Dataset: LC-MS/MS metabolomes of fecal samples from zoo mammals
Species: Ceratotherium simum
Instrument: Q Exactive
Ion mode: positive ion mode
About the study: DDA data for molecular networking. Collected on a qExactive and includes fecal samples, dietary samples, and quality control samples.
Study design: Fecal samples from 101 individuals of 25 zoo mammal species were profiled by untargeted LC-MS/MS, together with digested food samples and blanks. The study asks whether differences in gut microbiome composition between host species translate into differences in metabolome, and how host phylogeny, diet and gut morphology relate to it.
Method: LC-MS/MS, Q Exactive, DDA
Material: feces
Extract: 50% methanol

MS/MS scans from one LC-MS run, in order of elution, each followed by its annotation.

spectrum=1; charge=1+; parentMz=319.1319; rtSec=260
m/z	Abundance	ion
319.1348	21	C21H19O3+ (precursor)
301.1223	100	C21H17O2+
289.1227	4
283.1117	71	C21H15O+
271.1115	20	C20H15O+
265.1012	8	C21H13+
263.1068	82	C18H15O2+
262.1204	4
245.0961	16	C18H13O+
244.1094	3
//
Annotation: Composition C21H19O3+; not identified further. Estimated probability 0.98.

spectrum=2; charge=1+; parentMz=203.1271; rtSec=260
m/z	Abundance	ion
203.1275	34	C10H19O4+ (precursor)
198.0432	5
192.1161	7
189.0435	5
185.1173	6	C10H17O3+
181.0286	11
163.0178	22
162.0309	9
161.0294	22
149.0962	8	C10H13O+
148.0569	7
145.0076	8
139.1117	100	C9H15O+
139.0516	10
131.0855	5	C10H11+
121.9577	11
121.1012	66	C9H13+
111.1168	13	C8H15+
97.1012	17	C7H13+
97.0648	10	C6H9O+
95.0855	11	C7H11+
93.0698	14	C7H9+
83.0491	6	C5H7O+
81.0699	25	C6H9+
69.0700	18	C5H9+
67.0544	8	C5H7+
57.0702	8	C4H9+
55.0546	5	C4H7+
//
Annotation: Likely formula C10H18O4 ([M+H]+, ion C10H19O4+). Likely class: Fatty Acyls. Estimated probability 0.96.
Candidates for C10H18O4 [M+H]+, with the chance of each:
Sebacic acid, O=C(O)CCCCCCCCC(=O)O (0.50)
none of these (0.50)

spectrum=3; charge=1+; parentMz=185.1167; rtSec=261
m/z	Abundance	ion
185.1160	25	C10H17O3+ (precursor)
167.1073	8	C10H15O2+
163.0181	41
161.9296	20
149.0122	20
145.0075	9
143.9192	41
139.1118	40	C9H15O+
132.0497	8
125.9858	8
121.1010	75	C9H13+
120.9646	20
115.0868	38
111.1165	9	C8H15+
107.0855	10	C8H11+
97.1011	45	C7H13+
97.0647	34	C6H9O+
95.0856	32	C7H11+
93.0699	64	C7H9+
84.9596	52
83.0855	10	C6H11+
83.0491	17	C5H7O+
81.0699	58	C6H9+
79.0542	30	C6H7+
69.0700	100	C5H9+
67.0542	16	C5H7+
60.9580	9
55.0546	27	C4H7+
//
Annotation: Composition C10H17O3+; not identified further. Estimated probability 1.00.
Candidates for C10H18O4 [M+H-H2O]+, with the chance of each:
Sebacic acid, O=C(O)CCCCCCCCC(=O)O (0.36)
none of these (0.64)

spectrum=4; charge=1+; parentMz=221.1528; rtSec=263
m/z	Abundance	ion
221.1534	100	C14H21O2+ (precursor)
203.1429	69	C14H19O+
185.1324	58	C14H17+
175.1480	41	C13H19+
161.1326	23	C12H17+
157.9345	17
147.1168	9	C11H15+
143.0854	11	C11H11+
139.9240	33
137.0962	15	C9H13O+
135.0802	8	C9H11O+
133.1012	9	C10H13+
123.0804	33	C8H11O+
121.1011	13	C9H13+
119.0855	27	C9H11+
117.0697	9	C9H9+
111.0803	13	C7H11O+
109.0648	18	C7H9O+
107.9597	9
107.0854	21	C8H11+
105.0698	16	C8H9+
99.0803	9	C6H11O+
95.0855	24	C7H11+
93.0699	51	C7H9+
91.0543	13	C7H7+
81.0699	26	C6H9+
79.0543	10	C6H7+
67.0544	11	C5H7+
//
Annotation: Composition C14H21O2+; not identified further. Estimated probability 1.00.

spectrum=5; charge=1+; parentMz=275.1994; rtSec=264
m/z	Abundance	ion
275.2003	100	C18H27O2+ (precursor)
257.1901	21	C18H25O+
239.1795	10	C18H23+
228.1958	6
215.1800	10	C16H23+
193.1219	6	C12H17O2+
185.1324	7	C14H17+
179.1060	12	C11H15O2+
173.1321	5	C13H17+
165.0906	7	C10H13O2+
161.1325	9	C12H17+
161.0296	7
159.1167	10	C12H15+
147.1168	28	C11H15+
145.1010	8	C11H13+
135.1165	7	C10H15+
133.1012	17	C10H13+
121.1013	10	C9H13+
119.0857	16	C9H11+
109.1010	11	C8H13+
107.0855	9	C8H11+
105.0698	12	C8H9+
95.0855	11	C7H11+
93.0699	6	C7H9+
83.0854	5	C6H11+
81.0699	9	C6H9+
73.0284	7	C3H5O2+
69.0700	6	C5H9+
//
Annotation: Composition C18H27O2+; not identified further. Likely class: Fatty Acyls. Estimated probability 1.00.

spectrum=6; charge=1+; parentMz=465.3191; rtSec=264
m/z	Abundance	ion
447.3099	3
289.2163	8	C19H29O2+
287.2008	3
271.2053	100	C19H27O+
269.1897	2
253.1949	32	C19H25+
129.0544	2
109.0648	15	C7H9O+
//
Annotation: Composition C27H45O6+; not identified further. Estimated probability 0.99.

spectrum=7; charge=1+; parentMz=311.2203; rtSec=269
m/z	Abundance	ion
283.0976	11
282.0947	55
275.2009	93	C18H27O2+
265.0864	33
264.0846	72
257.2775	9
257.1898	10	C18H25O+
246.9804	32
228.9771	13
174.9482	9
165.1280	11	C11H17O+
149.0123	10
145.1013	34	C11H13+
133.1012	17	C10H13+
125.0964	33	C8H13O+
121.1007	13	C9H13+
109.1014	12	C8H13+
107.0855	100	C8H11+
105.0696	10	C8H9+
99.0803	8	C6H11O+
97.1008	33	C7H13+
95.0854	32	C7H11+
93.0697	13	C7H9+
85.0646	10	C5H9O+
83.0855	9	C6H11+
81.0699	33	C6H9+
72.0807	11
69.0700	13	C5H9+
//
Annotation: Composition C18H31O4+; not identified further. Estimated probability 1.00.

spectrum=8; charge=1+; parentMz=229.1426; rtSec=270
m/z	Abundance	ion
229.1431	38	C12H21O4+ (precursor)
209.0598	14
199.0079	3
188.0003	8
164.9844	18
155.1065	100	C9H15O2+
137.0960	41	C9H13O+
131.9741	2
127.1115	3
119.0855	29	C9H11+
115.0866	6
113.9636	5
113.0596	9	C6H9O2+
109.1011	40	C8H13+
101.0596	6	C5H9O2+
99.0803	4
99.0439	4
95.0854	81	C7H11+
95.0492	2
93.0698	16	C7H9+
91.0541	5	C7H7+
85.0284	13	C4H5O2+
71.0492	6	C4H7O+
69.0700	3
69.0336	5	C4H5O+
67.0543	10	C5H7+
57.0338	8	C3H5O+
55.0545	6	C4H7+
//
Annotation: Likely formula C12H20O4 ([M+H]+, ion C12H21O4+). Estimated probability 0.94.

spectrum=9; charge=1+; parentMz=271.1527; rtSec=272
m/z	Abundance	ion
271.1527	86	C14H23O5+ (precursor)
253.1958	4
253.1432	100	C14H21O4+
235.1328	43	C14H19O3+
217.1225	8	C14H17O2+
207.1379	2
207.0204	4
197.1173	29	C11H17O3+
179.1068	95	C11H15O2+
175.1119	4
161.0961	3
151.1117	39	C10H15O+
147.1169	3
147.0289	8	C5H7O5+
139.0753	4
137.0960	2
133.1012	4
123.1168	4
121.0646	10	C8H9O+
115.0385	2
109.1012	4
107.0857	3
95.0855	4	C7H11+
93.0702	4
83.0856	2
81.0699	4
69.0702	3
57.0339	8	C3H5O+
//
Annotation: Composition C14H23O5+; not identified further. Estimated probability 0.99.

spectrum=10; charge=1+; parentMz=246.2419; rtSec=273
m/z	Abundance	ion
246.2426	100	C14H32NO2+ (precursor)
228.2321	88	C14H30NO+
223.0667	3
222.9927	4
185.1540	2
111.1168	8	C8H15+
97.1012	15	C7H13+
88.0756	5
83.0855	12	C6H11+
74.0600	27	C3H8NO+
71.0856	2	C5H11+
69.0700	14	C5H9+
62.0603	22	C2H8NO+
57.0702	3	C4H9+
55.0547	4	C4H7+
//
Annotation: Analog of N-(10-hydroxy-10-methylundecyl)acetamide (CC(=O)NCCCCCCCCCC(C)(C)O); mass difference +2.0157, +H2. (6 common, 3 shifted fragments) So [M+H]+ of C14H31NO2. The scaffold is a hypothesis.

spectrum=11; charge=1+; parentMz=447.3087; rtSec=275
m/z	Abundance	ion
429.2994	13	C27H41O4+
371.2581	5	C24H35O3+
289.2154	5	C19H29O2+
287.2001	100	C19H27O2+
271.2057	13	C19H27O+
269.1897	22	C19H25O+
253.1949	6	C19H25+
251.1788	8
191.1069	3
159.1168	3
147.1171	6	C11H15+
121.1011	3
113.0597	7	C6H9O2+
85.0649	3
//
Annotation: Composition C27H43O5+; not identified further. Likely class: Steroids and steroid derivatives. Estimated probability 1.00.

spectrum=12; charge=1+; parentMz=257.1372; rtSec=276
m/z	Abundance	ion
221.1171	4
215.0117	3
209.1168	13	C12H17O3+
195.1018	8	C11H15O3+
193.1222	17	C12H17O2+
187.0165	3
183.1015	44	C10H15O3+
182.0931	4
181.0858	65	C10H13O3+
180.0780	34	C10H12O3+•
179.1062	5	C11H15O2+
171.0213	3
168.0780	100	C9H12O3+•
166.0990	3
165.0909	6	C10H13O2+
153.0910	5	C9H13O2+
153.0550	4	C8H9O3+
151.0753	58	C9H11O2+
138.0674	3
135.0804	3
123.0805	7	C8H11O+
121.0648	17	C8H9O+
113.0712	4
105.0697	4	C8H9+
95.0492	11	C6H7O+
93.0700	6	C7H9+
75.0441	5	C3H7O2+
57.0337	5	C3H5O+
//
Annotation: Likely formula C13H20O5 ([M+H]+, ion C13H21O5+). Estimated probability 0.99.

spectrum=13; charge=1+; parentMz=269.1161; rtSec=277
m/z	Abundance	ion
269.1164	66	C17H17O3+ (precursor)
251.1064	63	C17H15O2+
228.2327	2
227.1059	4
223.1112	3
187.0172	6
175.0754	100	C11H11O2+
136.0619	5
121.0650	11	C8H9O+
107.0492	4	C7H7O+
93.0697	3
//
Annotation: Composition C17H17O3+; not identified further. Estimated probability 1.00.

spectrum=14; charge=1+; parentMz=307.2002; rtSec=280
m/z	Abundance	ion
307.2014	2	C17H27N2O3+ (precursor)
247.1802	21	C15H23N2O+
182.1174	100	C10H16NO2+
164.1070	7	C10H14NO+
126.0912	7	C7H12NO+
122.0963	21	C8H12N+
//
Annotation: Ion formula probably C17H27N2O3+. Estimated probability 0.51.

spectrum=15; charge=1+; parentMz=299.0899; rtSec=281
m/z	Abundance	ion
281.0804	22	C17H13O4+
253.0855	13	C16H13O3+
239.0700	100	C15H11O3+
234.0400	2
211.0754	2
169.0860	2
57.0338	4	C3H5O+
//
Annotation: Composition C17H15O5+; not identified further. Estimated probability 1.00.

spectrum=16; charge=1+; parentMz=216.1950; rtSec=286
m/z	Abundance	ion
216.1958	100	C12H26NO2+ (precursor)
198.1853	1
193.0760	24
175.0662	8
174.9539	5
170.1903	66	C11H24N+
152.9649	7
152.0705	13
151.9673	2
151.9383	29
134.9535	5
133.9275	16
85.1011	10	C6H13+
76.0393	27	C2H6NO2+
71.0856	11	C5H11+
57.0702	17	C4H9+
//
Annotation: Likely formula C12H25NO2 ([M+H]+, ion C12H26NO2+). Estimated probability 1.00.
Candidates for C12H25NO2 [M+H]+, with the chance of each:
2-(decylamino)acetic acid, CCCCCCCCCCNCC(=O)O (0.30)
none of these (0.70)

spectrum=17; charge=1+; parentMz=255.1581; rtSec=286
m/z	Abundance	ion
255.1564	22	C14H23O4+ (precursor)
237.1482	34	C14H21O3+
219.1383	7	C14H19O2+
201.1271	6	C14H17O+
195.1378	9	C12H19O2+
191.1429	20	C13H19O+
177.1272	26	C12H17O+
173.1321	10	C13H17+
171.0213	6
159.1168	10	C12H15+
149.1325	14	C11H17+
143.0706	5	C7H11O3+
141.0545	8	C7H9O3+
125.0597	9	C7H9O2+
123.0805	18	C8H11O+
121.1010	6	C9H13+
113.0708	6
109.0647	5	C7H9O+
105.0700	4	C8H9+
99.0439	5	C5H7O2+
97.1011	20	C7H13+
97.0648	7	C6H9O+
95.0855	100	C7H11+
95.0491	8	C6H7O+
93.0698	9	C7H9+
83.0491	5	C5H7O+
81.0698	27	C6H9+
55.0546	6	C4H7+
//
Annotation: Composition C14H23O4+; not identified further. Estimated probability 1.00.

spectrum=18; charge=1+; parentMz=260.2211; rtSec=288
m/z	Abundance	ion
260.2217	100	C14H30NO3+ (precursor)
242.2114	4	C14H28NO2+
120.0656	1
116.0705	51	C5H10NO2+
103.0628	2
102.0549	20	C4H8NO2+
85.1013	1
73.0284	2
71.0855	1
57.0702	2	C4H9+
//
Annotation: Likely formula C14H29NO3 ([M+H]+, ion C14H30NO3+). Estimated probability 0.90.

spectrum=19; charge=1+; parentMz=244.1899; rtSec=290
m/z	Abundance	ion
227.1643	3
226.2127	9
226.1799	100	C13H24NO2+
208.1694	6	C13H22NO+
203.0608	2
198.1851	8	C12H24NO+
190.1590	2
181.1587	10	C12H21O+
180.1745	38	C12H22N+
173.1322	6	C13H17+
163.1481	21	C12H19+
141.1271	3
138.1276	2
129.0544	4	C6H9O3+
124.1123	2
121.1010	4	C9H13+
114.0911	2
111.0803	3
107.0855	6	C8H11+
100.0757	3
97.1011	4
97.0647	3
95.0854	7	C7H11+
83.0855	6	C6H11+
81.0699	8	C6H9+
74.0600	35	C3H8NO+
67.0543	3
56.0498	2
//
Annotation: Likely formula C13H25NO3 ([M+H]+, ion C13H26NO3+). Likely class: Fatty Acyls. Estimated probability 0.96.
Candidates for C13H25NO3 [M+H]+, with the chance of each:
13-amino-13-oxotridecanoic acid, NC(=O)CCCCCCCCCCCC(=O)O (in silico) (0.21)
none of these (0.79)

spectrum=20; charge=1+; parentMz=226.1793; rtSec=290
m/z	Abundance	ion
226.1799	92	C13H24NO2+ (precursor)
208.1694	6	C13H22NO+
198.1850	14	C12H24NO+
190.1587	6	C13H20N+
181.1586	16	C12H21O+
180.1745	100	C12H22N+
173.1324	12	C13H17+
163.1480	51	C12H19+
143.9192	6
138.1276	9	C9H16N+
124.1120	10	C8H14N+
121.1011	16	C9H13+
114.0913	8	C6H12NO+
111.0804	9	C7H11O+
110.0964	6	C7H12N+
109.1012	6	C8H13+
107.0855	20	C8H11+
100.0756	6	C5H10NO+
97.1011	18	C7H13+
97.0647	7	C6H9O+
95.0854	23	C7H11+
93.0698	9	C7H9+
83.0854	28	C6H11+
81.0699	28	C6H9+
69.0699	8	C5H9+
67.0543	10	C5H7+
57.0702	8	C4H9+
55.0545	6	C4H7+
//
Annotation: Composition C13H24NO2+; not identified further. Estimated probability 1.00.

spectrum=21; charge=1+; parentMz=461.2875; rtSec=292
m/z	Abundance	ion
461.2913	66	C27H41O6+ (precursor)
443.2814	8
287.2006	8	C19H27O2+
285.1846	28	C19H25O2+
283.1703	8
271.2052	100	C19H27O+
269.1900	9	C19H25O+
253.1953	51	C19H25+
159.1163	8	C12H15+
157.1010	5	C12H13+
147.1171	7	C11H15+
133.1012	7	C10H13+
121.1014	8	C9H13+
119.8806	5
109.0649	32	C7H9O+
103.8649	5
95.0854	6	C7H11+
85.0647	5	C5H9O+
54.9476	4
//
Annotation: Composition C27H41O6+; not identified further. Likely class: Steroids and steroid derivatives. Estimated probability 0.99.

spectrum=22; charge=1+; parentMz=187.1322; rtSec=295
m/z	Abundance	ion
187.1328	77	C10H19O3+ (precursor)
164.9845	6
131.1066	41	C7H15O2+
113.0960	82	C7H13O+
95.0855	13	C7H11+
89.0597	21	C4H9O2+
88.0216	4
85.1011	100	C6H13+
57.0702	20	C4H9+
57.0338	44	C3H5O+
55.0545	3
//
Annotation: Composition C10H19O3+; not identified further. Estimated probability 1.00.
